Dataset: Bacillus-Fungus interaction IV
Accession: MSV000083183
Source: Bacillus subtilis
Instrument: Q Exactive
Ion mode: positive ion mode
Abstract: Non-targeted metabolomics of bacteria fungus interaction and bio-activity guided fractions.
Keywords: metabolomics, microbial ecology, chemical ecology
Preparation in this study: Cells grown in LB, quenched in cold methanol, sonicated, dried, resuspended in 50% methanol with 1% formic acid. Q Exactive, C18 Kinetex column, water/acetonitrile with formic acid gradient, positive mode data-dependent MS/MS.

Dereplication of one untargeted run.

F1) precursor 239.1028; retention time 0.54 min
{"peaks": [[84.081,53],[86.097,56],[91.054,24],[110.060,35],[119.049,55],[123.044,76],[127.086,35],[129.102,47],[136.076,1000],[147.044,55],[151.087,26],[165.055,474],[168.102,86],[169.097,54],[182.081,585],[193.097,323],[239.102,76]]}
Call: Fragments: 182.081 C9H12NO3+, 136.076 C8H10NO+. [M+H]+, C11H14N2O4, NCC(=O)NC(Cc1ccc(O)cc1)C(=O)O, Gly-Tyr [level 2]

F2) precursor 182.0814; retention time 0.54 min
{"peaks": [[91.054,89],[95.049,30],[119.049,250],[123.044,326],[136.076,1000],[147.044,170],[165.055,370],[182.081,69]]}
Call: Assigned ions: 165.055 C9H9O3+, 136.076 C8H10NO+, 123.044 C7H7O2+. Putatively Tyrosine (C9H11NO3, [M+H]+): NC(Cc1ccc(O)cc1)C(=O)O May be an in-source fragment of F1.

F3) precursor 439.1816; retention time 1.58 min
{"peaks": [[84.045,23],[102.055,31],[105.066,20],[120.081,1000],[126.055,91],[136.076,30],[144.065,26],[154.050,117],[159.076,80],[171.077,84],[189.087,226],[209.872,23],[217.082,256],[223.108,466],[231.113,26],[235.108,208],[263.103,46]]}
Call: Main product ions: 235.108 C12H15N2O3+, 223.108 C11H15N2O3+, 217.082 C8H13N2O5+, 189.087 C7H13N2O4+, 154.050 C7H8NO3+, 120.081 C8H10N+. C19H27N4O8+; most likely C19H26N4O8 as [M+H]+. No structure assigned. Class: Polypeptides. Estimated probability 0.98.
Candidates for C19H26N4O8 [M+H]+, with the chance of each: NC(CO)C(=O)NC(CCC(=O)O)C(=O)NC(Cc1ccccc1)C(=O)NCC(=O)O (in silico) (0.19); other (0.81)

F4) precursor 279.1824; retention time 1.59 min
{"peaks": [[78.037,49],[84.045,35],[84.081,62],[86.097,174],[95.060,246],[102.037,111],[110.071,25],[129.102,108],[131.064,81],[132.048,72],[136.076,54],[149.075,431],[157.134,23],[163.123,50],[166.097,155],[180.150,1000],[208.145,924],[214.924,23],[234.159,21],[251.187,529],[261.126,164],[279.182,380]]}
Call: Composition C14H23N4O2+; not identified further. Another ion of the same compound would help confirm this. Estimated probability 0.92.

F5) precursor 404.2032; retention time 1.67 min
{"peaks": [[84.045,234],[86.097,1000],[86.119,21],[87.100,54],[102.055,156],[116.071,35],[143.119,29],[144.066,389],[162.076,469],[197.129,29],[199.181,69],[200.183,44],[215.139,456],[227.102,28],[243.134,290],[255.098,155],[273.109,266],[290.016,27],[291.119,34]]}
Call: Fragment formulas: 273.109 C11H17N2O6+, 243.134 C11H19N2O4+, 215.139 C10H19N2O3+, 162.076 C6H12NO4+, 144.066 C6H10NO3+, 86.097 C5H12N+. C17H30N3O8+; most likely C17H29N3O8 as [M+H]+. No structure assigned. Estimated probability 1.00.
